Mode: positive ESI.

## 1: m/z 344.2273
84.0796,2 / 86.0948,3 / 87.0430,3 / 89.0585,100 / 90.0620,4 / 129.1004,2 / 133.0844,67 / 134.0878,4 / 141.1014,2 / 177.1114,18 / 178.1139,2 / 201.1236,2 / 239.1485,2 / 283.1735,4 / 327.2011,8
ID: [M+NH4]+ of C14H30O8: heptaethylene glycol, OCCOCCOCCOCCOCCOCCOCCO. Class: Organooxygen compounds. Estimated probability 0.95. RT 149 s.
Peak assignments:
- 283.1735 C12H27O7+ (*OCCOCCOCCOCCOCCOCCO)
- 177.1114 C8H17O4+ (*CCOCCOCCOCCO)
- 133.0844 C6H13O3+ (*CCOCCOCCO)
- 89.0585 C4H9O2+ (*CCOCCO)
Chance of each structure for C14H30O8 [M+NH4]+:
- heptaethylene glycol, OCCOCCOCCOCCOCCOCCOCCO: 95%
- other: 5%

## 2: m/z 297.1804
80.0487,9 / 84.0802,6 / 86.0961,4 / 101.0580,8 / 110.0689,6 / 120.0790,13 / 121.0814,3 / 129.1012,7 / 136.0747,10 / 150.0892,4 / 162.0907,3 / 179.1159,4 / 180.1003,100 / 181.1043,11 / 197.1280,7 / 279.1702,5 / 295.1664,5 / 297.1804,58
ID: Ion formula C15H25N2O4+; adduct and structure open. Estimated probability 0.96. RT 154 s.
Peak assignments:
- 297.1804 C15H25N2O4+ (precursor)
- 197.1280 C10H17N2O2+ loss of C5H8O2
- 180.1003 C10H14NO2+ loss of C5H11NO2
- 179.1159 C10H15N2O+ loss of C5H10O3
- 150.0892 C9H12NO+ loss of C6H13NO3
- 136.0747 C8H10NO+ loss of C7H15NO3
- 129.1012 C6H13N2O+ loss of C9H12O3
- 120.0790 C8H10N+ loss of C7H15NO4
- 101.0580 C5H9O2+ loss of C10H16N2O2
- 84.0802 C5H10N+
- 80.0487 C5H6N+

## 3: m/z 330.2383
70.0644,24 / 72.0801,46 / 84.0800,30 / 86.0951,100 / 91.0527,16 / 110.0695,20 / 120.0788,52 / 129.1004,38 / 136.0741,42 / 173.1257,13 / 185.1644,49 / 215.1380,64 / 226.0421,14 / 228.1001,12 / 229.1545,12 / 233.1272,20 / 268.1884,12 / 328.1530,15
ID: Ion C16H32N3O4+, likely [M+H]+ of C16H31N3O4; structure open. Estimated probability 0.94. RT 158 s.
Peak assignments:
- 268.1884 C15H26NO3+ loss of CH6N2O
- 215.1380 C10H19N2O3+ loss of C6H13NO
- 173.1257 C8H17N2O2+ loss of C8H15NO2
- 136.0741 C8H10NO+ loss of C8H22N2O3
- 129.1004 C6H13N2O+
- 120.0788 C8H10N+
- 110.0695 C5H8N3+
- 91.0527 C7H7+
- 86.0951 C5H12N+
- 84.0800 C5H10N+
- 72.0801 C4H10N+
- 70.0644 C4H8N+

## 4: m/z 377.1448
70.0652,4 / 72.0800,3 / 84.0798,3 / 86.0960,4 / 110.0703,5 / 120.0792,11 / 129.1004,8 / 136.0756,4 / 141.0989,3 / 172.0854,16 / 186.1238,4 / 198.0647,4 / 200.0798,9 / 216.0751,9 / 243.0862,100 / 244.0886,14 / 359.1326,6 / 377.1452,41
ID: C17H20N4O6, [M+H]+: Riboflavin or an isomer (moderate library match). n1c2n(CC(O)C(O)C(O)CO)c3cc(C)c(C)cc3nc-2c(O)nc1=O. Class: Organoheterocyclic compounds / Pteridines and derivatives. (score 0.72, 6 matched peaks). RT 159 s.
Peak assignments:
- 377.1452 C17H21N4O6+ (precursor)
- 359.1326 C17H19N4O5+ loss of H2O
- 243.0862 C12H11N4O2+ loss of C5H10O4
- 200.0798 C11H10N3O+ loss of C6H11NO5
- 198.0647 C11H8N3O+ loss of C6H13NO5
- 172.0854 C10H10N3+

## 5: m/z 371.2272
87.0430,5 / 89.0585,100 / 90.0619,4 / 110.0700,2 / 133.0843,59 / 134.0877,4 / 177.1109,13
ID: [M+H]+ of C16H34O9: Octaethylene glycol, OCCOCCOCCOCCOCCOCCOCCOCCO. Class: Organooxygen compounds. Estimated probability 0.92. RT 160 s.
Peak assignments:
- 177.1109 C8H17O4+ (*CCOCCOCCOCCO)
- 133.0843 C6H13O3+ (*CCOCCOCCO)
- 89.0585 C4H9O2+ (*CCOCCO)
- 87.0430 C4H7O2+
Chance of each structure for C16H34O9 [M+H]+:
- Octaethylene glycol, OCCOCCOCCOCCOCCOCCOCCOCCO: 92%
- other: 8%

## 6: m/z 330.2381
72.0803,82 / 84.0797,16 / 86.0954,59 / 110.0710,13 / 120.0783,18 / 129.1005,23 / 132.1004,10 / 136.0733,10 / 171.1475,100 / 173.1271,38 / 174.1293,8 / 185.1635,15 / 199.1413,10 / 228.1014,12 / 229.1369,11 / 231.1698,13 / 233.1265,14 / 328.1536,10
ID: Ion C16H32N3O4+, likely [M+H]+ of C16H31N3O4; structure open. Estimated probability 0.95. RT 162 s.
Peak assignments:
- 199.1413 C10H19N2O2+ loss of C6H13NO2
- 185.1635 C10H21N2O+ loss of C6H11NO3
- 173.1271 C8H17N2O2+ loss of C8H15NO2
- 171.1475 C9H19N2O+ loss of C7H13NO3
- 136.0733 C8H10NO+ loss of C8H22N2O3
- 132.1004 C6H14NO2+ loss of C10H18N2O2
- 129.1005 C6H13N2O+
- 120.0783 C8H10N+
- 110.0710 C5H8N3+
- 86.0954 C5H12N+
- 84.0797 C5H10N+
- 72.0803 C4H10N+
Chance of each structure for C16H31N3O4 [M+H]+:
- Val-Val-Ile, CCC(C)C(NC(=O)C(NC(=O)C(N)C(C)C)C(C)C)C(=O)O: 30%
- Val-Val-Leu, CC(C)CC(NC(=O)C(NC(=O)C(N)C(C)C)C(C)C)C(=O)O: 9%
- other: 61%

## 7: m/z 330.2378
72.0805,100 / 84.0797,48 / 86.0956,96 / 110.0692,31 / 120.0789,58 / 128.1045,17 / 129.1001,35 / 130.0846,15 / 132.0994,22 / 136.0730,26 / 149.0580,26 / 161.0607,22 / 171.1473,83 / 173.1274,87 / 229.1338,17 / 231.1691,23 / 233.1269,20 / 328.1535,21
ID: Ion C16H32N3O4+, likely [M+H]+ of C16H31N3O4; structure open. Estimated probability 0.94. RT 164 s.
Peak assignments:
- 231.1691 C11H23N2O3+ loss of C5H9NO
- 173.1274 C8H17N2O2+ loss of C8H15NO2
- 171.1473 C9H19N2O+ loss of C7H13NO3
- 149.0580 C9H9O2+ loss of C7H23N3O2
- 136.0730 C8H10NO+ loss of C8H22N2O3
- 132.0994 C6H14NO2+ loss of C10H18N2O2
- 130.0846 C6H12NO2+
- 129.1001 C6H13N2O+
- 128.1045 C7H14NO+
- 120.0789 C8H10N+
- 110.0692 C5H8N3+
- 86.0956 C5H12N+
- 84.0797 C5H10N+
- 72.0805 C4H10N+
Chance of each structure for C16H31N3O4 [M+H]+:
- Val-Val-Ile, CCC(C)C(NC(=O)C(NC(=O)C(N)C(C)C)C(C)C)C(=O)O: 30%
- Val-Val-Leu, CC(C)CC(NC(=O)C(NC(=O)C(N)C(C)C)C(C)C)C(=O)O: 9%
- other: 61%

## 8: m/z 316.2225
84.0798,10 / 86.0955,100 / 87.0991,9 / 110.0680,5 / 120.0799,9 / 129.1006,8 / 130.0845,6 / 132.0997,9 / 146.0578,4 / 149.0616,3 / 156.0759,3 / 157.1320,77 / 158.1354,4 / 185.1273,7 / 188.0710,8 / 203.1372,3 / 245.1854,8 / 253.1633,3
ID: Ion C15H30N3O4+, likely [M+H]+ of C15H29N3O4; structure open. Estimated probability 0.95. RT 171 s.
Peak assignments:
- 185.1273 C9H17N2O2+ loss of C6H13NO2
- 157.1320 C8H17N2O+ loss of C7H13NO3
- 146.0578 C9H8NO+ loss of C6H22N2O3
- 132.0997 C6H14NO2+ loss of C9H16N2O2
- 130.0845 C6H12NO2+ loss of C9H18N2O2
- 129.1006 C6H13N2O+ loss of C9H17NO3
- 120.0799 C8H10N+ loss of C7H20N2O4
- 86.0955 C5H12N+
- 84.0798 C5H10N+
Chance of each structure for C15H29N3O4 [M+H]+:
- Ala-Ile-Ile, CCC(C)C(NC(=O)C(NC(=O)C(C)N)C(C)CC)C(=O)O: 8%
- Ala-Ile-Leu, CCC(C)C(NC(=O)C(C)N)C(=O)NC(CC(C)C)C(=O)O: 6%
- Ala-Leu-Ile, CCC(C)C(NC(=O)C(CC(C)C)NC(=O)C(C)N)C(=O)O: 5%
- Ala-Leu-Leu, CC(C)CC(NC(=O)C(CC(C)C)NC(=O)C(C)N)C(=O)O: 3%
- other: 78%

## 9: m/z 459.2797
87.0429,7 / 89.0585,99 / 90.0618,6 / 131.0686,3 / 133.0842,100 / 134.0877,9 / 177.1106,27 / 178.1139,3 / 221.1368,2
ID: C20H42O11, [M+H]+: decaethylene glycol or an isomer (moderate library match). OCCOCCOCCOCCOCCOCCOCCOCCOCCOCCO. Belongs to Organic oxygen compounds > Organooxygen compounds. RT 172 s.
Peak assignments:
- 221.1368 C10H21O5+
- 177.1106 C8H17O4+
- 133.0842 C6H13O3+
- 131.0686 C6H11O3+
- 89.0585 C4H9O2+
- 87.0429 C4H7O2+

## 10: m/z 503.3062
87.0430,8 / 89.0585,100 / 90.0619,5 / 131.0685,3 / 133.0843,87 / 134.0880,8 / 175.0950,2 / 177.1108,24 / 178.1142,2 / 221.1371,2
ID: Level 2: undecaethylene glycol | C22H46O12 | [M+H]+ | C(COCCOCCOCCOCCO)OCCOCCOCCOCCOCCOCCO No standard was run, so an isomer is possible. Belongs to Organic oxygen compounds > Organooxygen compounds. RT 178 s.
Peak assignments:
- 221.1371 C10H21O5+ (*CCOCCOCCOCCOCCO)
- 177.1108 C8H17O4+ (*CCOCCOCCOCCO)
- 175.0950 C8H15O4+
- 133.0843 C6H13O3+ (*CCOCCOCCO)
- 131.0685 C6H11O3+
- 89.0585 C4H9O2+ (*CCOCCO)
- 87.0430 C4H7O2+

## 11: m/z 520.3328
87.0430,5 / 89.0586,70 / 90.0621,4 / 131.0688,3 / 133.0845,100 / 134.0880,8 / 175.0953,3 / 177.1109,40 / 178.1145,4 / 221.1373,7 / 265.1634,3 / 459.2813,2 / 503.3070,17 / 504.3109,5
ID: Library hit: undecaethylene glycol; C22H46O12; [M+NH4]+; OCCOCCOCCOCCOCCOCCOCCOCCOCCOCCOCCO. Compound class: Organic oxygen compounds > Organooxygen compounds. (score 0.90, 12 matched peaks). RT 179 s.
Peak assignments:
- 221.1373 C10H21O5+ (*CCOCCOCCOCCOCCO)
- 177.1109 C8H17O4+ (*CCOCCOCCOCCO)
- 175.0953 C8H15O4+
- 133.0845 C6H13O3+ (*CCOCCOCCO)
- 131.0688 C6H11O3+
- 89.0586 C4H9O2+ (*CCOCCO)
- 87.0430 C4H7O2+

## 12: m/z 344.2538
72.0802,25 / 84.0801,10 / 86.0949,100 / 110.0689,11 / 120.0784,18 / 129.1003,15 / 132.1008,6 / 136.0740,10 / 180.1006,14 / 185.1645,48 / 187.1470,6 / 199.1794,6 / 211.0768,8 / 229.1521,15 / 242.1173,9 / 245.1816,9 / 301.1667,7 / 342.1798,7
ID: Ion C17H34N3O4+, likely [M+H]+ of C17H33N3O4; structure open. Class: Polypeptides. Estimated probability 0.95. RT 180 s.
Peak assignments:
- 245.1816 C12H25N2O3+ loss of C5H9NO
- 229.1521 C11H21N2O3+ loss of C6H13NO
- 199.1794 C11H23N2O+ loss of C6H11NO3
- 187.1470 C14H19+ loss of C3H15N3O4
- 180.1006 C10H14NO2+ loss of C7H20N2O2
- 136.0740 C8H10NO+
- 132.1008 C6H14NO2+
- 129.1003 C6H13N2O+
- 120.0784 C8H10N+
- 110.0689 C5H8N3+
- 86.0949 C5H12N+
- 84.0801 C5H10N+
- 72.0802 C4H10N+

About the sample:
Source: Homo sapiens
Acquired on: maXis
Method: positive polarity, maXis Q-TOF
Material: homogenized human fecal material
Dataset: NIST Human Fecal Material Standards Positive Polarity Q-TOF
